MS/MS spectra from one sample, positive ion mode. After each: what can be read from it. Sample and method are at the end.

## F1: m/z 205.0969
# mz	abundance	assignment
91.0535	98	C7H7+
115.0538	258	C9H7+ (C2H6N2O2 lost)
117.0588	219
118.0655	1000	C8H8N+ (C3H5NO2 lost)
119.0687	161
130.0671	180
132.0802	212	C9H10N+ (C2H3NO2 lost)
142.0657	239	C10H8N+ (CH5NO2 lost)
143.0731	368
144.0803	320	C10H10N+ (CH3NO2 lost)
146.0600	667	C9H8NO+ (C2H5NO lost)
159.0908	173	C10H11N2+ tryptophan immonium
170.0591	137	C11H8NO+ (H2O + NH3 lost)
188.0702	135	C11H10NO2+ (NH3 lost)
Identity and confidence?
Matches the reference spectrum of Tryptophan. Formula C11H12N2O2, ion [M+H]+, structure c1ccc2[nH]cc(CC(N)C(=O)O)c2c1. Class: Organoheterocyclic compounds > Indoles and derivatives. Observed at 150 s.

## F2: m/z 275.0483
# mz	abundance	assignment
182.0843	16
188.0689	14
193.0761	70	C13H9N2+ (H2O3S lost)
194.0835	370
195.0899	125	C13H11N2+ (SO3 lost)
196.0932	48
209.0699	31
210.0775	32
211.0853	82	C13H11N2O+ (O2S lost)
226.0734	319
227.0791	71
275.0480	1000	C13H11N2O3S+ (precursor)
Which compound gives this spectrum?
Ensulizole, C13H10N2O3S, [M+H]+, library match (level 2). SMILES O=S(=O)(O)c1ccc2[nH]c(-c3ccccc3)nc2c1. Belongs to Organoheterocyclic compounds > Benzimidazoles. Observed at 182 s.

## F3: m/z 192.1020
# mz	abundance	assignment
106.0648	166	C7H8N+ (C4H6O2 lost)
107.0728	166
108.0805	167	C7H10N+ (C4H4O2 lost)
122.0588	83	C7H8NO+ (C4H6O lost)
134.0593	322	C8H8NO+ (C3H6O lost)
135.0614	44
148.0761	49	C9H10NO+ (C2H4O lost)
149.0819	115
150.0910	585	C9H12NO+ (C2H2O lost)
151.0952	106
164.0699	113	C9H10NO2+ (C2H4 lost)
174.0916	99	C11H12NO+ (H2O lost)
181.0728	220
192.1022	1000	C11H14NO2+ (precursor)
What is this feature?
Composition C11H14NO2+; not identified further. Confidence 1.00. Observed at 198 s.

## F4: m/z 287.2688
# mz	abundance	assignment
226.2160	1000	C14H28NO+ (C2H7NO lost)
227.2184	196
270.2426	161	C16H32NO2+ (NH3 lost)
271.2438	23
What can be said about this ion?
C16H35N2O2+; most likely C16H34N2O2 as [M+H]+. No structure assigned. Confidence 0.99. Observed at 362 s.
Candidates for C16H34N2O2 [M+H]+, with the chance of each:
N-[2-(2-hydroxyethylamino)ethyl]dodecanamide, CCCCCCCCCCCC(=O)NCCNCCO, p=0.47
N-(2-aminoethyl)-N-(2-hydroxyethyl)dodecanamide, CCCCCCCCCCCC(=O)N(CCN)CCO, p=0.05
other, p=0.48

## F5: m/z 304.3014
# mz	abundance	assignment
91.0546	275	C7H7+
92.0580	38
212.2375	1000	C14H30N+ (C7H8 lost)
213.2408	117
304.2993	816	C21H38N+ (precursor)
Identity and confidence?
Benzododecinium, CCCCCCCCCCCC[N+](C)(C)Cc1ccccc1 or a close isomer (C21H38N, [M]+). Class: Benzene and substituted derivatives. Confidence 0.97. Observed at 458 s.
Candidates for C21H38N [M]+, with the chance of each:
Benzododecinium, CCCCCCCCCCCC[N+](C)(C)Cc1ccccc1, p=0.97
other, p=0.03

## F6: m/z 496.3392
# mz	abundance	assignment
104.1070	172	C5H14NO+
105.1089	57
125.0009	84	C2H6O4P+
184.0729	1000	C5H15NO4P+
185.0752	53
199.0408	40
258.1114	54
313.2737	40
478.3289	34
479.3343	49
496.3380	135	C24H51NO7P+ (precursor)
Which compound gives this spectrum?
[M+H]+ of LPC 16:0, C24H50NO7P (rule-based lipid annotation). Observed at 467 s.

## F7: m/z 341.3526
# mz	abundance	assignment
296.2943	1000	C19H38NO+ (C2H7N lost)
297.2981	162
322.3057	51
341.3525	117	C21H45N2O+ (precursor)
What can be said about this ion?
C21H45N2O+; most likely C21H44N2O as [M+H]+. No structure assigned. Class: Fatty Acyls. Confidence 0.98. Observed at 472 s.
Candidates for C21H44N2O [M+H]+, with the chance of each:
N-[3-(dimethylamino)propyl]hexadecanamide, CCCCCCCCCCCCCCCC(=O)NCCCN(C)C, p=0.46
N-[2-(dimethylamino)ethyl]heptadecanamide, CCCCCCCCCCCCCCCCC(=O)NCCN(C)C, p=0.05
other, p=0.49

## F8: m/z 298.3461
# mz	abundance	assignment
156.1755	26	C10H22N+
158.1893	125	C10H24N+
159.2008	25
184.2056	20	C12H26N+
186.2203	174	C12H28N+
187.2249	20
298.3454	1000	C20H44N+ (precursor)
What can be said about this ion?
Composition C20H44N+; not identified further. Class: Organonitrogen compounds. Confidence 1.00. Observed at 484 s.

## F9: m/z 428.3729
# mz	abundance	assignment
309.2774	1000	C20H37O2+
310.2862	207
310.3069	250	C20H40NO+
311.3098	48
428.3717	75	C25H50NO4+ (precursor)
Identity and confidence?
Composition C25H50NO4+; not identified further. Confidence 0.99. Observed at 499 s.
Candidates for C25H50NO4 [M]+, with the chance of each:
CCCCCCCCC=CCCCCCCCC(=O)OCC[N+](C)(CCO)CCO, p=0.19
other, p=0.81

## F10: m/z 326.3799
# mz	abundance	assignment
184.2058	26	C12H26N+
186.2222	293	C12H28N+
187.2249	26
326.3794	1000	C22H48N+ (precursor)
Annotation?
Didecyl-dimethylammonium, CCCCCCCCCC[N+](C)(C)CCCCCCCCCC or a close isomer (C22H48N, [M]+). Class: Organonitrogen compounds. Confidence 0.96. Observed at 525 s.
Candidates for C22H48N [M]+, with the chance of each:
Didecyl-dimethylammonium, CCCCCCCCCC[N+](C)(C)CCCCCCCCCC, p=0.96
other, p=0.04

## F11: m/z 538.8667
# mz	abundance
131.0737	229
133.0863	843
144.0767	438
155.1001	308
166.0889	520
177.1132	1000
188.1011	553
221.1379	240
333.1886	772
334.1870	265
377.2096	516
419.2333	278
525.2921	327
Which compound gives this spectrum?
No confident match or formula. Observed at 528 s.

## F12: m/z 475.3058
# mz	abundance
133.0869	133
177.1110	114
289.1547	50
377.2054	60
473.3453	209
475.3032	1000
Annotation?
Not annotated. Observed at 534 s.

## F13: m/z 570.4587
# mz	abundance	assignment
111.1151	95	C8H15+
133.0859	1000
177.1125	939
183.2104	205	C13H27+
195.1220	152	C8H19O5+
221.1373	224	C10H21O5+
227.2364	118	C15H31O+
239.1484	92	C10H23O6+
271.2612	295	C17H35O2+
315.2896	151
371.2288	423	C16H35O9+
553.4300	296	C29H61O9+ (NH3 lost)
554.4326	121
570.4556	116	C29H64NO9+ (precursor)
Identity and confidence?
C29H64NO9+; most likely C29H60O9 as [M+NH4]+. No structure assigned. Class: Organooxygen compounds. Confidence 0.99. Observed at 546 s.
Candidates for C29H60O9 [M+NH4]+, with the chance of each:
CCCCCCCCCCCCCOCCOCCOCCOCCOCCOCCOCCOCCO, p=0.28
CC(C)CCCCCCCCCCOCCOCCOCCOCCOCCOCCOCCOCCO, p=0.10
other, p=0.62

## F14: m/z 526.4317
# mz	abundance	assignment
133.0859	1000
134.0902	101
177.1120	795
178.1137	129
183.2086	141	C13H27+
221.1373	171
239.1475	91	C10H23O6+
271.2601	230	C17H35O2+
283.1734	101	C12H27O7+
315.2919	100
327.2007	364	C14H31O8+
421.3492	76	C23H49O6+
509.4019	234	C27H57O8+ (NH3 lost)
510.4047	89
Identity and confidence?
C27H60NO8+; most likely C27H56O8 as [M+NH4]+. No structure assigned. Confidence 0.99. Observed at 548 s.
Candidates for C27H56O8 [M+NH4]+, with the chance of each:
CCCCCCCCCCCCCOCCOCCOCCOCCOCCOCCOCCO, p=0.23
CC(C)CCCCCCCCCCOCCOCCOCCOCCOCCOCCOCCO, p=0.15
other, p=0.62

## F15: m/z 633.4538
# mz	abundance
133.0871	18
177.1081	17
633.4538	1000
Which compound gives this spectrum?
C32H66NaO10+; most likely C32H66O10 as [M+Na]+. No structure assigned. Class: Organooxygen compounds. This ion alone may not settle the call. Confidence 0.91. Observed at 570 s.

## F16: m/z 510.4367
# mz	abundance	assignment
133.0862	1000
134.0902	111
177.1121	627
178.1119	83
195.1201	183
211.2425	117	C15H31+
221.1391	104
239.1468	288	C10H23O6+
240.1527	66
283.1750	622	C12H27O7+
284.1786	93
299.2968	69
493.4096	130	C27H57O7+ (NH3 lost)
494.4139	83
What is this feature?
C27H60NO7+; most likely C27H56O7 as [M+NH4]+. No structure assigned. Class: Organooxygen compounds. Confidence 0.96. Observed at 607 s.
Candidates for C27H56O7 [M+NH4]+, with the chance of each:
CCCCCCCCCCCCCCCOCCOCCOCCOCCOCCOCCO, p=0.45
other, p=0.55

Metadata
Species named by the depositors: Homo sapiens
Instrument: maXis
Material: child mattress dust
Health: no asthma
Study: Mattress Dust
